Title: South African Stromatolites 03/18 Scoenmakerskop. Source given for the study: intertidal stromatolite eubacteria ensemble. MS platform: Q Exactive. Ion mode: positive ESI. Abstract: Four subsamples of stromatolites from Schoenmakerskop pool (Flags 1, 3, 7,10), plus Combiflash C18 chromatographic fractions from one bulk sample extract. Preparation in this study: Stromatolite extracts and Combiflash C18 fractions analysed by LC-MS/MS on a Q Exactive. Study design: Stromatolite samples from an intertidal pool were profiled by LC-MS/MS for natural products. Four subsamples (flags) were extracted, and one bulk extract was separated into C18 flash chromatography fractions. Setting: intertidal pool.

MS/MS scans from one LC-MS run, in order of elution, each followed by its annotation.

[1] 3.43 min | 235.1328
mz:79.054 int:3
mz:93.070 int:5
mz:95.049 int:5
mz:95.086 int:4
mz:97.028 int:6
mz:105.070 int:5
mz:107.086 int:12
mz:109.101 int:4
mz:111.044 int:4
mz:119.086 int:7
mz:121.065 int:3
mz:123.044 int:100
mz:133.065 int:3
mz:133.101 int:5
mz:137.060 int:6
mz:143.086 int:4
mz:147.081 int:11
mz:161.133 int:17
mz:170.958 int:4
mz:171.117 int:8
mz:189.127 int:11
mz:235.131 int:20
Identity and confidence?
The ion is C14H19O3+.
Fragment ions: m/z 235.131 C14H19O3+ (precursor) | m/z 189.127 C13H17O+ (CH2O2 lost) | m/z 171.117 C13H15+ (CH2O2 + H2O lost) | m/z 161.133 C12H17+ (C2H2O3 lost) | m/z 147.081 C10H11O+ (C4H8O2 lost) | m/z 137.060 C8H9O2+ (C6H10O lost) | m/z 133.101 C10H13+ (C4H6O3 lost) | m/z 123.044 C7H7O2+ (C7H12O lost) | m/z 119.086 C9H11+ (C5H8O3 lost) | m/z 111.044 C6H7O2+ (C8H12O lost) | m/z 107.086 C8H11+ (C6H8O3 lost) | m/z 105.070 C8H9+ (C6H10O3 lost) | m/z 97.028 C5H5O2+ (C9H14O lost) | m/z 95.086 C7H11+ (C7H8O3 lost) | m/z 95.049 C6H7O+ (C8H12O2 lost) | m/z 93.070 C7H9+ (C7H10O3 lost)

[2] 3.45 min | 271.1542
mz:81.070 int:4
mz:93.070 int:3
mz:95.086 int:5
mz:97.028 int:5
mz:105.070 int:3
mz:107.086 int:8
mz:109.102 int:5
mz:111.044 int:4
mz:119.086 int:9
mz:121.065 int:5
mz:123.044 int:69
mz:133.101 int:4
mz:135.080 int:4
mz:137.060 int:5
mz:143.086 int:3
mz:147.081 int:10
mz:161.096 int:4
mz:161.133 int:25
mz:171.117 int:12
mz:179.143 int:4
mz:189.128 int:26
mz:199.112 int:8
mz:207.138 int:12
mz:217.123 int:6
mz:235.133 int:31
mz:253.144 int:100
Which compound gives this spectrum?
The ion is C14H23O5+.
Fragment ions: m/z 253.144 C14H21O4+ (H2O lost) | m/z 235.133 C14H19O3+ (2 H2O lost) | m/z 217.123 C14H17O2+ (3 H2O lost) | m/z 207.138 C13H19O2+ (CH2O2 + H2O lost) | m/z 199.112 C14H15O+ (H8O4 lost) | m/z 189.128 C13H17O+ (CH6O4 lost) | m/z 171.117 C13H15+ (CH8O5 lost) | m/z 161.133 C12H17+ (C2H6O5 lost) | m/z 147.081 C10H11O+ (C4H12O4 lost) | m/z 137.060 C8H9O2+ (C6H14O3 lost) | m/z 135.080 C9H11O+ (C5H12O4 lost) | m/z 133.101 C10H13+ (C4H10O5 lost) | m/z 123.044 C7H7O2+ (C7H16O3 lost) | m/z 121.065 C8H9O+ (C6H14O4 lost) | m/z 119.086 C9H11+ (C5H12O5 lost) | m/z 109.102 C8H13+ (C6H10O5 lost) | m/z 107.086 C8H11+ (C6H12O5 lost) | m/z 97.028 C5H5O2+ (C9H18O3 lost) | m/z 95.086 C7H11+ (C7H12O5 lost)

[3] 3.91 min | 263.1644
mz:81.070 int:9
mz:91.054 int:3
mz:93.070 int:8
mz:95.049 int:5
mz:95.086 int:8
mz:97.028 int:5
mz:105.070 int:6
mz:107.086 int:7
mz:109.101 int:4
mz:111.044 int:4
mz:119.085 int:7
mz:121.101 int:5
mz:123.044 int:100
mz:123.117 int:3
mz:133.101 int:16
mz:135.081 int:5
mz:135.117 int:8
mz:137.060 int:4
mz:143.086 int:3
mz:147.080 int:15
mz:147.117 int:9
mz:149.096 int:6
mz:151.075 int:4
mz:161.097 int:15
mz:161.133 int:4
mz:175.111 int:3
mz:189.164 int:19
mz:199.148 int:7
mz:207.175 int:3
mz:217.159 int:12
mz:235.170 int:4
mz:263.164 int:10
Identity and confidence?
The ion is C16H23O3+.
Fragment ions: m/z 263.164 C16H23O3+ (precursor) | m/z 217.159 C15H21O+ (CH2O2 lost) | m/z 199.148 C15H19+ (CH2O2 + H2O lost) | m/z 189.164 C14H21+ (C2H2O3 lost) | m/z 161.133 C12H17+ (C4H6O3 lost) | m/z 161.097 C11H13O+ (C5H10O2 lost) | m/z 149.096 C10H13O+ (C6H10O2 lost) | m/z 147.117 C11H15+ (C5H8O3 lost) | m/z 147.080 C10H11O+ (C6H12O2 lost) | m/z 135.117 C10H15+ (C6H8O3 lost) | m/z 135.081 C9H11O+ (C7H12O2 lost) | m/z 133.101 C10H13+ (C6H10O3 lost) | m/z 123.044 C7H7O2+ (C9H16O lost) | m/z 119.085 C9H11+ (C7H12O3 lost) | m/z 111.044 C6H7O2+ (C10H16O lost) | m/z 107.086 C8H11+ (C8H12O3 lost) | m/z 105.070 C8H9+ (C8H14O3 lost) | m/z 97.028 C5H5O2+ (C11H18O lost) | m/z 95.086 C7H11+ (C9H12O3 lost) | m/z 95.049 C6H7O+ (C10H16O2 lost) | m/z 93.070 C7H9+ (C9H14O3 lost) | m/z 81.070 C6H9+ (C10H14O3 lost)

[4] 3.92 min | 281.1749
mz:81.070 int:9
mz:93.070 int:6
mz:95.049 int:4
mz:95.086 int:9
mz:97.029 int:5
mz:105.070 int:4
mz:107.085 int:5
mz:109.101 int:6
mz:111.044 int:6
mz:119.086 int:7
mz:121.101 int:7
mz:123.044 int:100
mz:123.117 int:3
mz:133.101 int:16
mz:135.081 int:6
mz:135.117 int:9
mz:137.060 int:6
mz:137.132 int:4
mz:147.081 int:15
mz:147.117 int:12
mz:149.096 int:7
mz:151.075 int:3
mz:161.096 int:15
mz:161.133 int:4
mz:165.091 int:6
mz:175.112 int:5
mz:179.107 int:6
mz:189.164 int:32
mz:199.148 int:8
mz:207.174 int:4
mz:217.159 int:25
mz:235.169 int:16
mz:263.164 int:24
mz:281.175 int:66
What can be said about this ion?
The ion is C16H25O4+.
Fragment ions: m/z 281.175 C16H25O4+ (precursor) | m/z 263.164 C16H23O3+ (H2O lost) | m/z 235.169 C15H23O2+ (CH2O2 lost) | m/z 217.159 C15H21O+ (CH2O2 + H2O lost) | m/z 207.174 C14H23O+ (C2H2O3 lost) | m/z 199.148 C15H19+ (CH6O4 lost) | m/z 189.164 C14H21+ (C2H4O4 lost) | m/z 179.107 C11H15O2+ (C5H10O2 lost) | m/z 175.112 C12H15O+ (C4H10O3 lost) | m/z 165.091 C10H13O2+ (C6H12O2 lost) | m/z 161.133 C12H17+ (C4H8O4 lost) | m/z 161.096 C11H13O+ (C5H12O3 lost) | m/z 149.096 C10H13O+ (C6H12O3 lost) | m/z 147.117 C11H15+ (C5H10O4 lost) | m/z 147.081 C10H11O+ (C6H14O3 lost) | m/z 137.060 C8H9O2+ (C8H16O2 lost) | m/z 135.117 C10H15+ (C6H10O4 lost) | m/z 135.081 C9H11O+ (C7H14O3 lost) | m/z 133.101 C10H13+ (C6H12O4 lost) | m/z 123.044 C7H7O2+ (C9H18O2 lost) | m/z 119.086 C9H11+ (C7H14O4 lost) | m/z 111.044 C6H7O2+ (C10H18O2 lost) | m/z 109.101 C8H13+ (C8H12O4 lost) | m/z 107.085 C8H11+ (C8H14O4 lost) | m/z 97.029 C5H5O2+ (C11H20O2 lost) | m/z 95.086 C7H11+ (C9H14O4 lost) | m/z 95.049 C6H7O+ (C10H18O3 lost) | m/z 93.070 C7H9+ (C9H16O4 lost) | m/z 81.070 C6H9+

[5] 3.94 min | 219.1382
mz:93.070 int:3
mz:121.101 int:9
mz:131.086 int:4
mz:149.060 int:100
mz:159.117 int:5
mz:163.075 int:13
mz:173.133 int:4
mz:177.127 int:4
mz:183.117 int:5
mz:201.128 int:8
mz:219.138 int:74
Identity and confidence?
The ion is C14H19O2+.
Fragment ions: m/z 219.138 C14H19O2+ (precursor) | m/z 201.128 C14H17O+ (H2O lost) | m/z 183.117 C14H15+ (2 H2O lost) | m/z 177.127 C12H17O+ (C2H2O lost) | m/z 173.133 C13H17+ (CH2O2 lost) | m/z 163.075 C10H11O2+ (C4H8 lost) | m/z 159.117 C12H15+ (C2H4O2 lost) | m/z 149.060 C9H9O2+ (C5H10 lost)

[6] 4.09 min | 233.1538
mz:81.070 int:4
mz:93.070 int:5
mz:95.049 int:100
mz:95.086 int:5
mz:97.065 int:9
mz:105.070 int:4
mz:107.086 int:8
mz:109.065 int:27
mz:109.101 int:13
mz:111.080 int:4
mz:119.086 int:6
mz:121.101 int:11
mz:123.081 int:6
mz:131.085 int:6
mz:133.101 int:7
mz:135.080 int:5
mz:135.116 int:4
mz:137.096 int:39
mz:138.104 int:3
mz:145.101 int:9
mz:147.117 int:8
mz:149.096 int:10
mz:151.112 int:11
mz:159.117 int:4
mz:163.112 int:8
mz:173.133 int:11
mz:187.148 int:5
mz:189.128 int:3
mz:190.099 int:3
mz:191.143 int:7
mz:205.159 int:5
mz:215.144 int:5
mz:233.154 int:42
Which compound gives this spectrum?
The ion is C15H21O2+.
Fragment ions: m/z 233.154 C15H21O2+ (precursor) | m/z 215.144 C15H19O+ (H2O lost) | m/z 205.159 C14H21O+ (CO lost) | m/z 191.143 C13H19O+ (C2H2O lost) | m/z 187.148 C14H19+ (CH2O2 lost) | m/z 173.133 C13H17+ (C2H4O2 lost) | m/z 163.112 C11H15O+ (C4H6O lost) | m/z 159.117 C12H15+ (C3H6O2 lost) | m/z 151.112 C10H15O+ (C5H6O lost) | m/z 149.096 C10H13O+ (C5H8O lost) | m/z 147.117 C11H15+ (C4H6O2 lost) | m/z 145.101 C11H13+ (C4H8O2 lost) | m/z 137.096 C9H13O+ (C6H8O lost) | m/z 135.116 C10H15+ (C5H6O2 lost) | m/z 135.080 C9H11O+ (C6H10O lost) | m/z 133.101 C10H13+ (C5H8O2 lost) | m/z 131.085 C10H11+ (C5H10O2 lost) | m/z 123.081 C8H11O+ (C7H10O lost) | m/z 119.086 C9H11+ (C6H10O2 lost) | m/z 111.080 C7H11O+ (C8H10O lost) | m/z 109.101 C8H13+ (C7H8O2 lost) | m/z 109.065 C7H9O+ (C8H12O lost) | m/z 107.086 C8H11+ (C7H10O2 lost) | m/z 97.065 C6H9O+ (C9H12O lost) | m/z 95.086 C7H11+ (C8H10O2 lost) | m/z 95.049 C6H7O+ (C9H14O lost) | m/z 93.070 C7H9+ (C8H12O2 lost)

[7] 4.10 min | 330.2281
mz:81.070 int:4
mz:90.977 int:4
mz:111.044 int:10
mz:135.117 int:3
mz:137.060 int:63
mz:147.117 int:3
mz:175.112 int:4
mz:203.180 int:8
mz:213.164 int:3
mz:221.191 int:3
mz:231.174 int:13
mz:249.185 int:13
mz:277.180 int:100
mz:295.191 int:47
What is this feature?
Likely formula C17H28O5 ([M+NH4]+, ion C17H32NO5+).
Fragment ions: m/z 295.191 C17H27O4+ (H2O + NH3 lost) | m/z 277.180 C17H25O3+ (2 H2O + NH3 lost) | m/z 249.185 C16H25O2+ (CH7NO3 lost) | m/z 231.174 C16H23O+ (CH9NO4 lost) | m/z 203.180 C15H23+ (C2H9NO5 lost) | m/z 137.060 C8H9O2+ (C9H23NO3 lost) | m/z 111.044 C6H7O2+
Structure candidates for C17H28O5 [M+NH4]+, most likely first: 11-(2-hydroxy-3,4-dimethyl-5-oxofuran-2-yl)undecanoic acid, CC1=C(C)C(O)(CCCCCCCCCCC(=O)O)OC1=O, p=41% | O=C(O)CCCCCCCCCCCCC1=CC(=O)OC1O (in silico), p=3% | not listed, p=56%

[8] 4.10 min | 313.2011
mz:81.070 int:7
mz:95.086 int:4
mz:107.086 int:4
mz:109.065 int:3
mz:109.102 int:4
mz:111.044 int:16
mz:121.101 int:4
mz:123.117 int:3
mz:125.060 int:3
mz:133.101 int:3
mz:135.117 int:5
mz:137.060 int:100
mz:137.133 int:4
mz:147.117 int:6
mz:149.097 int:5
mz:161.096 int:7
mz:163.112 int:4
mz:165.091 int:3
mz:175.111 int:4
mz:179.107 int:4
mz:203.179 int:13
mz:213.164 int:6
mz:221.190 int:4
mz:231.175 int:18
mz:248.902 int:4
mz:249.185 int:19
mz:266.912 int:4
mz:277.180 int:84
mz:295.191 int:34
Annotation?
The ion is C17H29O5+.
Fragment ions: m/z 295.191 C17H27O4+ (H2O lost) | m/z 277.180 C17H25O3+ (2 H2O lost) | m/z 249.185 C16H25O2+ (CH2O2 + H2O lost) | m/z 231.175 C16H23O+ (CH6O4 lost) | m/z 221.190 C15H25O+ (C2H4O4 lost) | m/z 213.164 C16H21+ (CH8O5 lost) | m/z 203.179 C15H23+ (C2H6O5 lost) | m/z 163.112 C11H15O+ (C6H14O4 lost) | m/z 161.096 C11H13O+ (C6H16O4 lost) | m/z 149.097 C10H13O+ (C7H16O4 lost) | m/z 147.117 C11H15+ (C6H14O5 lost) | m/z 137.060 C8H9O2+ (C9H20O3 lost) | m/z 135.117 C10H15+ (C7H14O5 lost) | m/z 111.044 C6H7O2+ | m/z 95.086 C7H11+ | m/z 81.070 C6H9+

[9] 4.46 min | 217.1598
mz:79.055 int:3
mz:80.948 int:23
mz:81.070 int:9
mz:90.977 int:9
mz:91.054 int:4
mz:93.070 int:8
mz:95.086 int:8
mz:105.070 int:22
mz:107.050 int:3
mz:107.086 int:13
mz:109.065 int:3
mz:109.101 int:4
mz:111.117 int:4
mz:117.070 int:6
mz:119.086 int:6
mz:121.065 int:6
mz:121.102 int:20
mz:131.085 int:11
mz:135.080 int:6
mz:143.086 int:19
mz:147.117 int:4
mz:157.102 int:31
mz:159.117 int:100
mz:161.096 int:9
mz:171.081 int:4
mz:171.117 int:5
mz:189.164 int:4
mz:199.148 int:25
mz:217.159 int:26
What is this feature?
The ion is C15H21O+.
Fragment ions: m/z 217.159 C15H21O+ (precursor) | m/z 199.148 C15H19+ (H2O lost) | m/z 171.117 C13H15+ (C2H6O lost) | m/z 161.096 C11H13O+ (C4H8 lost) | m/z 159.117 C12H15+ (C3H6O lost) | m/z 157.102 C12H13+ (C3H8O lost) | m/z 147.117 C11H15+ (C4H6O lost) | m/z 143.086 C11H11+ (C4H10O lost) | m/z 135.080 C9H11O+ (C6H10 lost) | m/z 131.085 C10H11+ (C5H10O lost) | m/z 121.065 C8H9O+ (C7H12 lost) | m/z 119.086 C9H11+ (C6H10O lost) | m/z 117.070 C9H9+ (C6H12O lost) | m/z 109.101 C8H13+ (C7H8O lost) | m/z 107.086 C8H11+ (C7H10O lost) | m/z 105.070 C8H9+ (C7H12O lost) | m/z 95.086 C7H11+ (C8H10O lost) | m/z 93.070 C7H9+ (C8H12O lost) | m/z 91.054 C7H7+ (C8H14O lost) | m/z 81.070 C6H9+ (C9H12O lost)

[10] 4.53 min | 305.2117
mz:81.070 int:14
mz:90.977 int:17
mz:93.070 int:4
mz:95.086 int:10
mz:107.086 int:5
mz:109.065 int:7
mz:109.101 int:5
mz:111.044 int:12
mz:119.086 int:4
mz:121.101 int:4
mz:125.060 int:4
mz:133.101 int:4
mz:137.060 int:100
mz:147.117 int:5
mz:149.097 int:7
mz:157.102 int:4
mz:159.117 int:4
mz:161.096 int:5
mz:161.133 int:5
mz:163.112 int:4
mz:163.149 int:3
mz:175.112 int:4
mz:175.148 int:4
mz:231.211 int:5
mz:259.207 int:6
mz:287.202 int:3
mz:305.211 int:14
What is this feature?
The ion is C19H29O3+.
Fragment ions: m/z 305.211 C19H29O3+ (precursor) | m/z 259.207 C18H27O+ (CH2O2 lost) | m/z 231.211 C17H27+ (C2H2O3 lost) | m/z 163.112 C11H15O+ (C8H14O2 lost) | m/z 161.133 C12H17+ (C7H12O3 lost) | m/z 161.096 C11H13O+ (C8H16O2 lost) | m/z 159.117 C12H15+ (C7H14O3 lost) | m/z 149.097 C10H13O+ (C9H16O2 lost) | m/z 147.117 C11H15+ (C8H14O3 lost) | m/z 137.060 C8H9O2+ (C11H20O lost) | m/z 125.060 C7H9O2+ (C12H20O lost) | m/z 111.044 C6H7O2+ (C13H22O lost) | m/z 109.101 C8H13+ (C11H16O3 lost) | m/z 109.065 C7H9O+ (C12H20O2 lost) | m/z 107.086 C8H11+ (C11H18O3 lost) | m/z 95.086 C7H11+ | m/z 93.070 C7H9+ | m/z 81.070 C6H9+

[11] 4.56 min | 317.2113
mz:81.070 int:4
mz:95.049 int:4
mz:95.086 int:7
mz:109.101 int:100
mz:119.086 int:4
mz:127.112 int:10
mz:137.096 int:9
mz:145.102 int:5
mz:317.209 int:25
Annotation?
The ion is C20H29O3+. Class: Prenol lipids.
Fragment ions: m/z 317.209 C20H29O3+ (precursor) | m/z 145.102 C11H13+ (C9H16O3 lost) | m/z 137.096 C9H13O+ (C11H16O2 lost) | m/z 127.112 C8H15O+ (C12H14O2 lost) | m/z 109.101 C8H13+ | m/z 95.086 C7H11+ | m/z 95.049 C6H7O+

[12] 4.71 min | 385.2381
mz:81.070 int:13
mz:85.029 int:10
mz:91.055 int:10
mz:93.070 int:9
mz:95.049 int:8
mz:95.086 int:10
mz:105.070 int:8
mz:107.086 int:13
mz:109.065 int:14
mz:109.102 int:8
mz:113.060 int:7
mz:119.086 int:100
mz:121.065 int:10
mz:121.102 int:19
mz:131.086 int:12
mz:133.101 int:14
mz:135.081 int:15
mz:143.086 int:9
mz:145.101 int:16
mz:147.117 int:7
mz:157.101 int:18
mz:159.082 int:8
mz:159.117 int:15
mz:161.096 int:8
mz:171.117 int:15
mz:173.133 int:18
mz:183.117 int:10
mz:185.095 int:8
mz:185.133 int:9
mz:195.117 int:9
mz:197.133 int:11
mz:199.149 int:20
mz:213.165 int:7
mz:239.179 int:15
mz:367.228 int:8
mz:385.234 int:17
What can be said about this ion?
The ion is C24H33O4+.
Fragment ions: m/z 385.234 C24H33O4+ (precursor) | m/z 367.228 C24H31O3+ (H2O lost) | m/z 239.179 C18H23+ (C6H10O4 lost) | m/z 213.165 C16H21+ (C8H12O4 lost) | m/z 199.149 C15H19+ (C9H14O4 lost) | m/z 197.133 C15H17+ (C9H16O4 lost) | m/z 195.117 C15H15+ (C9H18O4 lost) | m/z 185.133 C14H17+ | m/z 183.117 C14H15+ | m/z 173.133 C13H17+ | m/z 171.117 C13H15+ | m/z 161.096 C11H13O+ | m/z 159.117 C12H15+ | m/z 159.082 C11H11O+ | m/z 157.101 C12H13+ | m/z 147.117 C11H15+ | m/z 145.101 C11H13+ | m/z 143.086 C11H11+ | m/z 135.081 C9H11O+ | m/z 133.101 C10H13+ | m/z 131.086 C10H11+ | m/z 121.065 C8H9O+ | m/z 119.086 C9H11+ | m/z 113.060 C6H9O2+ | m/z 109.102 C8H13+ | m/z 109.065 C7H9O+ | m/z 107.086 C8H11+ | m/z 105.070 C8H9+ | m/z 95.086 C7H11+ | m/z 95.049 C6H7O+ | m/z 93.070 C7H9+ | m/z 91.055 C7H7+ | m/z 85.029 C4H5O2+ | m/z 81.070 C6H9+

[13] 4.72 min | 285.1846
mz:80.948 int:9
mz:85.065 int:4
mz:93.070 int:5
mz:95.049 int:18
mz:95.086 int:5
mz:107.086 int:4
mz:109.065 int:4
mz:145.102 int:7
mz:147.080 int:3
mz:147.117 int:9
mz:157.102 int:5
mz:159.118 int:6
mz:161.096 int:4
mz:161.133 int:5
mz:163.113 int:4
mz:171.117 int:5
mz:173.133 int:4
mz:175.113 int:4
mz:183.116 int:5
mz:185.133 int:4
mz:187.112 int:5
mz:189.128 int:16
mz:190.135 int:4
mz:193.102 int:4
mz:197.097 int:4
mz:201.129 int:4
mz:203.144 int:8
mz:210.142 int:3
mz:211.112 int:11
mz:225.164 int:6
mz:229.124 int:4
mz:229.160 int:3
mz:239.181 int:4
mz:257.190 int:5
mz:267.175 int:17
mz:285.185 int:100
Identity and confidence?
The ion is C19H25O2+.
Fragment ions: m/z 285.185 C19H25O2+ (precursor) | m/z 267.175 C19H23O+ (H2O lost) | m/z 257.190 C18H25O+ (CO lost) | m/z 229.160 C16H21O+ (C3H4O lost) | m/z 225.164 C17H21+ (C2H4O2 lost) | m/z 211.112 C15H15O+ (C4H10O lost) | m/z 203.144 C14H19O+ (C5H6O lost) | m/z 201.129 C14H17O+ (C5H8O lost) | m/z 197.097 C14H13O+ (C5H12O lost) | m/z 190.135 C13H18O+• | m/z 189.128 C13H17O+ (C6H8O lost) | m/z 187.112 C13H15O+ (C6H10O lost) | m/z 185.133 C14H17+ (C5H8O2 lost) | m/z 183.116 C14H15+ (C5H10O2 lost) | m/z 175.113 C12H15O+ (C7H10O lost) | m/z 173.133 C13H17+ (C6H8O2 lost) | m/z 171.117 C13H15+ (C6H10O2 lost) | m/z 163.113 C11H15O+ (C8H10O lost) | m/z 161.133 C12H17+ (C7H8O2 lost) | m/z 161.096 C11H13O+ (C8H12O lost) | m/z 159.118 C12H15+ (C7H10O2 lost) | m/z 157.102 C12H13+ (C7H12O2 lost) | m/z 147.117 C11H15+ (C8H10O2 lost) | m/z 147.080 C10H11O+ (C9H14O lost) | m/z 145.102 C11H13+ (C8H12O2 lost) | m/z 109.065 C7H9O+ (C12H16O lost) | m/z 107.086 C8H11+ (C11H14O2 lost) | m/z 95.086 C7H11+ (C12H14O2 lost) | m/z 95.049 C6H7O+ (C13H18O lost) | m/z 93.070 C7H9+ (C12H16O2 lost) | m/z 85.065 C5H9O+

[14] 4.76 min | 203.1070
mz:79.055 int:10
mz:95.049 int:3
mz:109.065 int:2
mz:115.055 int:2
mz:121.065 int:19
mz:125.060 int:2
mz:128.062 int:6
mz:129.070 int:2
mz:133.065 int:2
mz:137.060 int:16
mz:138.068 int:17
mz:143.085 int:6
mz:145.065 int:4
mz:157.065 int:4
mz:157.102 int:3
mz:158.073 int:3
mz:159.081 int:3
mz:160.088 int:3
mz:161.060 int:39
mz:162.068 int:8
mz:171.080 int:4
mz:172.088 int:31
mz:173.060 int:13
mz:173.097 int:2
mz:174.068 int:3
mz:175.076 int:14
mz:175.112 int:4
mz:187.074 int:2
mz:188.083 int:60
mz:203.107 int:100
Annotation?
The ion is C13H15O2+.
Fragment ions: m/z 203.107 C13H15O2+ (precursor) | m/z 188.083 C12H12O2+• | m/z 175.112 C12H15O+ (CO lost) | m/z 175.076 C11H11O2+ (C2H4 lost) | m/z 173.060 C11H9O2+ (C2H6 lost) | m/z 172.088 C12H12O+• | m/z 171.080 C12H11O+ (CH4O lost) | m/z 162.068 C10H10O2+• | m/z 161.060 C10H9O2+ (C3H6 lost) | m/z 159.081 C11H11O+ (C2H4O lost) | m/z 157.102 C12H13+ (CH2O2 lost) | m/z 157.065 C11H9O+ (C2H6O lost) | m/z 145.065 C10H9O+ (C3H6O lost) | m/z 143.085 C11H11+ (C2H4O2 lost) | m/z 138.068 C8H10O2+• | m/z 137.060 C8H9O2+ (C5H6 lost) | m/z 121.065 C8H9O+ (C5H6O lost) | m/z 95.049 C6H7O+ (C7H8O lost) | m/z 79.055 C6H7+ (C7H8O2 lost)

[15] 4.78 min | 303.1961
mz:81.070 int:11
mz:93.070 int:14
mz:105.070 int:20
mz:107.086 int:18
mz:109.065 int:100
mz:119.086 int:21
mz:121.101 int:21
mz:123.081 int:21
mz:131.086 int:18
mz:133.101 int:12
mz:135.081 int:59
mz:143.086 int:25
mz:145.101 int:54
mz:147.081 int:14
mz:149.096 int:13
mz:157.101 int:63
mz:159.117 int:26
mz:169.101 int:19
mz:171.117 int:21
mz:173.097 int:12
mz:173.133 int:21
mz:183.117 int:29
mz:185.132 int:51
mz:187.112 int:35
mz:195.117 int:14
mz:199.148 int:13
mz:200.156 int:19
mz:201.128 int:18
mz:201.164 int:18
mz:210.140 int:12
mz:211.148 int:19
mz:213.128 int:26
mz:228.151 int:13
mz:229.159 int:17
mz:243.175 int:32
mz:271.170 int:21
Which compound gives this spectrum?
The ion is C19H27O3+.
Fragment ions: m/z 271.170 C18H23O2+ (CH4O lost) | m/z 243.175 C17H23O+ (C2H4O2 lost) | m/z 229.159 C16H21O+ (C3H6O2 lost) | m/z 228.151 C16H20O+• | m/z 213.128 C15H17O+ (C4H10O2 lost) | m/z 211.148 C16H19+ (C3H8O3 lost) | m/z 210.140 C16H18+• | m/z 201.164 C15H21+ (C4H6O3 lost) | m/z 201.128 C14H17O+ (C5H10O2 lost) | m/z 200.156 C15H20+• | m/z 199.148 C15H19+ (C4H8O3 lost) | m/z 187.112 C13H15O+ (C6H12O2 lost) | m/z 185.132 C14H17+ (C5H10O3 lost) | m/z 183.117 C14H15+ (C5H12O3 lost) | m/z 173.133 C13H17+ (C6H10O3 lost) | m/z 173.097 C12H13O+ (C7H14O2 lost) | m/z 171.117 C13H15+ (C6H12O3 lost) | m/z 169.101 C13H13+ (C6H14O3 lost) | m/z 159.117 C12H15+ (C7H12O3 lost) | m/z 157.101 C12H13+ (C7H14O3 lost) | m/z 149.096 C10H13O+ (C9H14O2 lost) | m/z 147.081 C10H11O+ (C9H16O2 lost) | m/z 145.101 C11H13+ (C8H14O3 lost) | m/z 143.086 C11H11+ (C8H16O3 lost) | m/z 135.081 C9H11O+ (C10H16O2 lost) | m/z 133.101 C10H13+ (C9H14O3 lost) | m/z 131.086 C10H11+ (C9H16O3 lost) | m/z 123.081 C8H11O+ (C11H16O2 lost) | m/z 119.086 C9H11+ (C10H16O3 lost) | m/z 109.065 C7H9O+ (C12H18O2 lost) | m/z 107.086 C8H11+ (C11H16O3 lost) | m/z 105.070 C8H9+ (C11H18O3 lost) | m/z 93.070 C7H9+ | m/z 81.070 C6H9+

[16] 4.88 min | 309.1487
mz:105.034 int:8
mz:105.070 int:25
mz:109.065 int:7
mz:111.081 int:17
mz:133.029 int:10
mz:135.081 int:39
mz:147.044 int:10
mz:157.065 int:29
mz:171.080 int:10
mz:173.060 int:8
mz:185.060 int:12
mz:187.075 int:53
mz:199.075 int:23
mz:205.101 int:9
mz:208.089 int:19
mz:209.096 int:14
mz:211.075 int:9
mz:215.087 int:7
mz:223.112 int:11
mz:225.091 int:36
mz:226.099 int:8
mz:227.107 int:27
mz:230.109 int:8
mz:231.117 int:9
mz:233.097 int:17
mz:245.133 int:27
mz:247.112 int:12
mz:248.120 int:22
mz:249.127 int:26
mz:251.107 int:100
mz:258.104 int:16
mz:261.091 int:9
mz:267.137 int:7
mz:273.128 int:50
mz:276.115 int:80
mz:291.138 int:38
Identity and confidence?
The ion is C20H21O3+.
Fragment ions: m/z 291.138 C20H19O2+ (H2O lost) | m/z 276.115 C19H16O2+• | m/z 273.128 C20H17O+ (2 H2O lost) | m/z 261.091 C18H13O2+ (C2H8O lost) | m/z 258.104 C19H14O+• | m/z 251.107 C17H15O2+ (C3H6O lost) | m/z 249.127 C18H17O+ (C2H4O2 lost) | m/z 248.120 C18H16O+• | m/z 247.112 C18H15O+ (C2H6O2 lost) | m/z 245.133 C19H17+ (CH2O2 + H2O lost) | m/z 233.097 C17H13O+ (C3H8O2 lost) | m/z 231.117 C18H15+ (C2H6O3 lost) | m/z 227.107 C15H15O2+ (C5H6O lost) | m/z 225.091 C15H13O2+ (C5H8O lost) | m/z 223.112 C16H15O+ (C4H6O2 lost) | m/z 215.087 C17H11+ (C3H10O3 lost) | m/z 211.075 C14H11O2+ (C6H10O lost) | m/z 209.096 C15H13O+ (C5H8O2 lost) | m/z 208.089 C15H12O+• | m/z 205.101 C16H13+ (C4H8O3 lost) | m/z 199.075 C13H11O2+ (C7H10O lost) | m/z 187.075 C12H11O2+ (C8H10O lost) | m/z 185.060 C12H9O2+ (C8H12O lost) | m/z 173.060 C11H9O2+ (C9H12O lost) | m/z 171.080 C12H11O+ (C8H10O2 lost) | m/z 157.065 C11H9O+ (C9H12O2 lost) | m/z 147.044 C9H7O2+ (C11H14O lost) | m/z 135.081 C9H11O+ (C11H10O2 lost) | m/z 133.029 C8H5O2+ (C12H16O lost) | m/z 111.081 C7H11O+ (C13H10O2 lost) | m/z 109.065 C7H9O+ | m/z 105.070 C8H9+ | m/z 105.034 C7H5O+

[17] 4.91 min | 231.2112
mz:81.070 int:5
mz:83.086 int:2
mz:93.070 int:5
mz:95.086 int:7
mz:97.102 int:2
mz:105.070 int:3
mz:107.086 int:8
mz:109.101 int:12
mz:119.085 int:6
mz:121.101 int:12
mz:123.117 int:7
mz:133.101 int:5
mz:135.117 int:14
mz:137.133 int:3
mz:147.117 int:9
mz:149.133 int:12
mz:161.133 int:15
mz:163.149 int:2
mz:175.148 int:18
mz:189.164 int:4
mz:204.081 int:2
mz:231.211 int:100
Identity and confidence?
The ion is C17H27+.
Fragment ions: m/z 231.211 C17H27+ (precursor) | m/z 189.164 C14H21+ (C3H6 lost) | m/z 175.148 C13H19+ (C4H8 lost) | m/z 163.149 C12H19+ (C5H8 lost) | m/z 161.133 C12H17+ (C5H10 lost) | m/z 149.133 C11H17+ (C6H10 lost) | m/z 147.117 C11H15+ (C6H12 lost) | m/z 137.133 C10H17+ (C7H10 lost) | m/z 135.117 C10H15+ (C7H12 lost) | m/z 133.101 C10H13+ (C7H14 lost) | m/z 123.117 C9H15+ (C8H12 lost) | m/z 119.085 C9H11+ (C8H16 lost) | m/z 109.101 C8H13+ (C9H14 lost) | m/z 107.086 C8H11+ (C9H16 lost) | m/z 105.070 C8H9+ (C9H18 lost) | m/z 97.102 C7H13+ (C10H14 lost) | m/z 95.086 C7H11+ (C10H16 lost) | m/z 93.070 C7H9+ (C10H18 lost) | m/z 83.086 C6H11+ (C11H16 lost) | m/z 81.070 C6H9+ (C11H18 lost)

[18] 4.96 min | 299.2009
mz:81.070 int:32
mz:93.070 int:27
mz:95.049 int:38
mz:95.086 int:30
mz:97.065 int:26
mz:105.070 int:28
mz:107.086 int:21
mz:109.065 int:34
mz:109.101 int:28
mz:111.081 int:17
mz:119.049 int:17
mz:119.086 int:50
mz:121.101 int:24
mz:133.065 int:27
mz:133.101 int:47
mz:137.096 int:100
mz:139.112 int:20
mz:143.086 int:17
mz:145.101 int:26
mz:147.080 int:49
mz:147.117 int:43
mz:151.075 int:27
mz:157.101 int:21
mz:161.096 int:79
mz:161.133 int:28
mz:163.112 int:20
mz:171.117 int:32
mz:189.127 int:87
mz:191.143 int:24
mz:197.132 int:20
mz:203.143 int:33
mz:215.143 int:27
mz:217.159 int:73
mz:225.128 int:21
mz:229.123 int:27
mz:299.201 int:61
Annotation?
The ion is C20H27O2+.
Fragment ions: m/z 299.201 C20H27O2+ (precursor) | m/z 229.123 C15H17O2+ (C5H10 lost) | m/z 225.128 C16H17O+ (C4H10O lost) | m/z 217.159 C15H21O+ (C5H6O lost) | m/z 215.143 C15H19O+ (C5H8O lost) | m/z 203.143 C14H19O+ (C6H8O lost) | m/z 197.132 C15H17+ (C5H10O2 lost) | m/z 191.143 C13H19O+ (C7H8O lost) | m/z 189.127 C13H17O+ (C7H10O lost) | m/z 171.117 C13H15+ (C7H12O2 lost) | m/z 163.112 C11H15O+ (C9H12O lost) | m/z 161.133 C12H17+ (C8H10O2 lost) | m/z 161.096 C11H13O+ (C9H14O lost) | m/z 157.101 C12H13+ (C8H14O2 lost) | m/z 151.075 C9H11O2+ (C11H16 lost) | m/z 147.117 C11H15+ (C9H12O2 lost) | m/z 147.080 C10H11O+ (C10H16O lost) | m/z 145.101 C11H13+ (C9H14O2 lost) | m/z 143.086 C11H11+ (C9H16O2 lost) | m/z 139.112 C9H15O+ (C11H12O lost) | m/z 137.096 C9H13O+ (C11H14O lost) | m/z 133.101 C10H13+ (C10H14O2 lost) | m/z 133.065 C9H9O+ (C11H18O lost) | m/z 119.086 C9H11+ (C11H16O2 lost) | m/z 119.049 C8H7O+ (C12H20O lost) | m/z 111.081 C7H11O+ (C13H16O lost) | m/z 109.101 C8H13+ (C12H14O2 lost) | m/z 109.065 C7H9O+ (C13H18O lost) | m/z 107.086 C8H11+ (C12H16O2 lost) | m/z 105.070 C8H9+ (C12H18O2 lost) | m/z 97.065 C6H9O+ | m/z 95.086 C7H11+ | m/z 95.049 C6H7O+ | m/z 93.070 C7H9+ | m/z 81.070 C6H9+
